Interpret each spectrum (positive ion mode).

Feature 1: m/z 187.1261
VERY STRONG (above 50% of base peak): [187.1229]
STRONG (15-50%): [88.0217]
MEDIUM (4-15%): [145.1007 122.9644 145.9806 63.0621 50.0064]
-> Not annotated. RT 7.5 min.

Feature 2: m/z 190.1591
VERY STRONG (above 50% of base peak): [190.1589 [precursor]]
STRONG (15-50%): [148.1123 [C10H14N+ loss of C3H6]]
MEDIUM (4-15%): [149.0234 135.1171 [C10H15+ loss of C3H5N] 109.1011 [C8H13+ loss of C5H7N] 95.0857 [C7H11+ loss of C6H9N] 107.0859 [C8H11+ loss of C5H9N]]
WEAK (below 4%): [121.1009 [C9H13+ loss of C4H7N] 104.8925]
-> The ion is C13H20N+. Estimated probability 0.97. RT 7.5 min.

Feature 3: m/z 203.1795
VERY STRONG (above 50% of base peak): [203.1797 [precursor]]
STRONG (15-50%): [133.1014 [C10H13+ loss of C5H10] 147.1164 [C11H15+ loss of C4H8] 111.9681 112.9669 109.1011 [C8H13+ loss of C7H10] 95.0856 [C7H11+] 161.1323 [C12H17+ loss of C3H6] 119.0854 [C9H11+ loss of C6H12] 105.0699 [C8H9+ loss of C7H14]]
MEDIUM (4-15%): [129.9790 121.1010 [C9H13+ loss of C6H10] 107.0854 [C8H11+ loss of C7H12] 130.9772 81.0701 [C6H9+] 69.0703 [C5H9+] 175.1482 [C13H19+ loss of C2H4]]
WEAK (below 4%): [152.9951]
-> The ion is C15H23+. Estimated probability 1.00. RT 7.6 min.

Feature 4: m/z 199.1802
VERY STRONG (above 50% of base peak): [74.0967 [C4H12N+]]
STRONG (15-50%): [100.0756 [C5H10NO+ loss of C6H13N] 199.1800 [precursor] 117.9595]
MEDIUM (4-15%): [91.0544 [C7H7+] 135.9700 90.9768 115.9645 55.0549 [C4H7+]]
-> Ion C11H23N2O+, likely [M+H]+ of C11H22N2O; structure open. Estimated probability 0.94. RT 8.4 min.
Possible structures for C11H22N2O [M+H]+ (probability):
3-cyclohexyl-1,1-diethylurea, CCN(CC)C(=O)NC1CCCCC1: 0.38
other: 0.62

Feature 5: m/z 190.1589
VERY STRONG (above 50% of base peak): [190.1590 [precursor]]
STRONG (15-50%): [148.1120 [C10H14N+ loss of C3H6]]
MEDIUM (4-15%): [149.0234]
WEAK (below 4%): [174.1279 [C12H16N+ loss of CH4] 149.0823 93.1227 160.8760 88.9632 139.9415 135.8954 54.9708]
-> The ion is C13H20N+. Estimated probability 1.00. RT 8.5 min.
Possible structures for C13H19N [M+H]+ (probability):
3,3-dimethyl-6-propan-2-yl-1,2-dihydroindole, CC(C)c1ccc2c(c1)NCC2(C)C: 0.04
2-methyl-8-propan-2-yl-1,2,3,4-tetrahydroquinoline, CC1CCc2cccc(C(C)C)c2N1: 0.04
3,3-dimethyl-7-propan-2-yl-1,2-dihydroindole, CC(C)c1cccc2c1NCC2(C)C: 0.04
other: 0.88

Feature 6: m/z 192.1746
VERY STRONG (above 50% of base peak): [192.1745 [precursor]]
STRONG (15-50%): [148.1120 [C10H14N+ loss of C3H8]]
WEAK (below 4%): [149.1164 134.0959 [C9H12N+ loss of C4H10] 148.9772 174.1278 133.0649 121.0881 169.9891 128.9719 168.9458 118.9383 103.9304 75.9963]
-> The ion is C13H22N+. Estimated probability 1.00. RT 8.6 min.

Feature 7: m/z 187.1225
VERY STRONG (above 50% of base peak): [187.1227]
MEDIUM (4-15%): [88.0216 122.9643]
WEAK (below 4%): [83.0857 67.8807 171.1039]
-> No annotation. RT 8.8 min.

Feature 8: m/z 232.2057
VERY STRONG (above 50% of base peak): [232.2054 [precursor]]
MEDIUM (4-15%): [174.1281 [C12H16N+ loss of C4H10] 104.0083 190.1600 [C13H20N+ loss of C3H6] 162.0345 134.0965 [C9H12N+ loss of C7H14] 148.1123 [C10H14N+ loss of C6H12] 126.0317 64.9982]
-> The ion is C16H26N+. Estimated probability 0.95. RT 8.8 min.
Possible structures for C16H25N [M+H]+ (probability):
CC1=CC2C(C(C)C)CCC(C)(C#N)C2CC1: 0.04
C=C(C)C1CCC2(C)CCCC(C)C2C1C#N: 0.03
CC1C=C2N3CCCC4CCC(C1)C24CCC3 (in silico): 0.03
other: 0.90

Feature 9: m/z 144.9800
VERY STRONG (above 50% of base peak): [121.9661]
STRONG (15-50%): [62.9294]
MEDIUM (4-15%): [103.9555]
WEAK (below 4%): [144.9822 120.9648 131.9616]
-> No confident match or formula. RT 9.2 min.

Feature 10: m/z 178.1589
VERY STRONG (above 50% of base peak): [178.1589 [precursor]]
MEDIUM (4-15%): [134.0962 [C9H12N+ loss of C3H8]]
WEAK (below 4%): [155.9747 149.1191 [C10H15N+•] 135.0999 120.0808 [C8H10N+ loss of C4H10] 88.0217 159.9218 152.1664 120.1487 101.9187 97.9585]
-> The ion is C12H20N+. Estimated probability 0.96. RT 9.3 min.

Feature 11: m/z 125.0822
VERY STRONG (above 50% of base peak): [125.0822 [precursor]]
MEDIUM (4-15%): [84.0558 [C3H6N3+ loss of C2H3N]]
WEAK (below 4%): [116.9715 84.0445 83.0606 [C4H7N2+ loss of CH2N2] 106.0879 53.0374]
-> The ion is C5H9N4+. Estimated probability 1.00. RT 11.0 min.

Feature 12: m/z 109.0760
VERY STRONG (above 50% of base peak): [109.0761 [precursor]]
MEDIUM (4-15%): [68.0498 [C4H6N+ loss of C2H3N]]
WEAK (below 4%): [69.0452 [C3H5N2+ loss of C3H4] 86.8940 82.0650 [C5H8N+ loss of HCN] 67.0546 [C5H7+ loss of CH2N2] 88.8679 53.9038]
-> The ion is C6H9N2+. Estimated probability 1.00. RT 11.7 min.

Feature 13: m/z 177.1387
VERY STRONG (above 50% of base peak): [134.0965 [C9H12N+ loss of C2H5N] 177.1382 [precursor]]
MEDIUM (4-15%): [119.0489 135.0999 160.1117 [C11H14N+ loss of NH3]]
WEAK (below 4%): [136.1117 136.0870]
-> Ion C11H17N2+, likely [M+H]+ of C11H16N2; structure open. Estimated probability 0.90. RT 11.7 min.
Possible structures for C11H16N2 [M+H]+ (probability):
1-(3-Methylphenyl)piperazine, Cc1cccc(N2CCNCC2)c1: 0.20
1-(4-methylphenyl)piperazine, Cc1ccc(N2CCNCC2)cc1: 0.05
Ortho-Methylphenylpiperazine, Cc1ccccc1N1CCNCC1: 0.03
1-methyl-3-phenylpiperazine, CN1CCNC(c2ccccc2)C1: 0.03
other: 0.69

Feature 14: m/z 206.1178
VERY STRONG (above 50% of base peak): [206.1171 [precursor] 58.0656 [C3H8N+]]
STRONG (15-50%): [123.0441 [C7H7O2+ loss of C5H9N] 189.0909 [C12H13O2+ loss of NH3] 149.0600 [C9H9O2+ loss of C3H7N]]
MEDIUM (4-15%): [165.0912 [C10H13O2+ loss of C2H3N] 162.1279 [C11H16N+ loss of CO2] 165.1130 148.0873 [C10H12O+•] 124.0873 161.0961 [C11H13O+ loss of CH3NO] 190.0970 164.1063 [C10H14NO+ loss of C2H2O] 83.0605 164.1185]
WEAK (below 4%): [107.0603 148.1116 119.0855]
-> The ion is C12H16NO2+. Estimated probability 0.99. RT 11.8 min.

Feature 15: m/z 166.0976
VERY STRONG (above 50% of base peak): [124.0870 [C6H10N3+ loss of C2H2O]]
STRONG (15-50%): [166.0973 [precursor] 148.0870 [C8H10N3+ loss of H2O] 83.0605 [C4H7N2+ loss of C4H5NO] 125.0822]
MEDIUM (4-15%): [142.9669 125.0711 [C6H9N2O+ loss of C2H3N] 107.0604 [C6H7N2+ loss of C2H5NO] 149.0822 149.0909]
WEAK (below 4%): [125.0905 66.0342 123.0917 84.0638 125.1072 125.9643 84.0445 149.0711]
-> Ion C8H12N3O+, likely [M+H]+ of C8H11N3O; structure open. Estimated probability 0.87. RT 11.8 min.
Possible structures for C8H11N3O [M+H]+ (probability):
N-(2,5-dimethylpyrimidin-4-yl)acetamide, CC(=O)Nc1nc(C)ncc1C (in silico): 0.09
CC(=O)Nc1cnc(C)nc1C (in silico): 0.04
CC(=O)Nc1nc(C)cnc1C (in silico): 0.04
other: 0.83

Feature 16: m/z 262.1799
VERY STRONG (above 50% of base peak): [262.1801 [precursor]]
STRONG (15-50%): [58.0656 [C3H8N+]]
MEDIUM (4-15%): [57.0704 [C4H9+] 189.0912 [C12H13O2+ loss of C4H11N]]
WEAK (below 4%): [245.1543 [C16H21O2+ loss of NH3] 149.0601 [C9H9O2+] 179.1062 [C11H15O2+ loss of C5H9N] 206.1169 [C12H16NO2+ loss of C4H8] 162.9931 161.0961 164.1065 73.0287 222.0123 205.1225 165.0903 221.1558 190.0948]
-> The ion is C16H24NO2+. Estimated probability 1.00. RT 11.8 min.

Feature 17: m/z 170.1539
VERY STRONG (above 50% of base peak): [128.1434 [C8H18N+ loss of C2H2O] 170.1539 [precursor]]
STRONG (15-50%): [69.0702 [C5H9+] 60.0448 [C2H6NO+] 111.1169 [C8H15+ loss of C2H5NO]]
WEAK (below 4%): [129.1467 55.0547 128.9504 72.0810 89.0711]
-> The ion is C10H20NO+. Estimated probability 1.00. RT 11.8 min.

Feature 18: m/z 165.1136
VERY STRONG (above 50% of base peak): [148.0869 [C8H10N3+ loss of NH3] 165.1137 [precursor] 83.0605 [C4H7N2+ loss of C4H6N2] 107.0604 [C6H7N2+ loss of C2H6N2]]
STRONG (15-50%): [124.0870 [C6H10N3+ loss of C2H3N] 125.0822 [C5H9N4+ loss of C3H4]]
MEDIUM (4-15%): [142.9670 66.0342 [C4H4N+ loss of C4H9N3] 123.0917 [C7H11N2+ loss of CH2N2] 147.0917 149.0823 [C7H9N4+ loss of CH4] 125.0712]
WEAK (below 4%): [115.9643 149.0911 59.0609 108.0639 123.0792 67.0295]
-> The ion is C8H13N4+. Estimated probability 1.00. RT 11.8 min.

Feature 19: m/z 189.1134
VERY STRONG (above 50% of base peak): [189.1136 [precursor]]
STRONG (15-50%): [148.0869 [C8H10N3+ loss of C2H3N]]
MEDIUM (4-15%): [172.0874 [C10H10N3+ loss of NH3] 107.0606 [C6H7N2+ loss of C4H6N2]]
WEAK (below 4%): [149.0826 [C7H9N4+ loss of C3H4] 147.0911 [C9H11N2+ loss of CH2N2] 173.0818 [C9H9N4+ loss of CH4] 149.0714 108.0556 [C5H6N3+ loss of C5H7N] 66.0342 [C4H4N+] 174.1151 52.0374]
-> The ion is C10H13N4+. Estimated probability 1.00. RT 11.8 min.

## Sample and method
Species: Rattus
MS platform: Q Exactive
Preparation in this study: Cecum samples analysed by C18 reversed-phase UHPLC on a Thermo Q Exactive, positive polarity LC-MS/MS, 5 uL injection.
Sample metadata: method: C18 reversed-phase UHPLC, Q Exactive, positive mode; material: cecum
Project: SEED - Rat Cecum
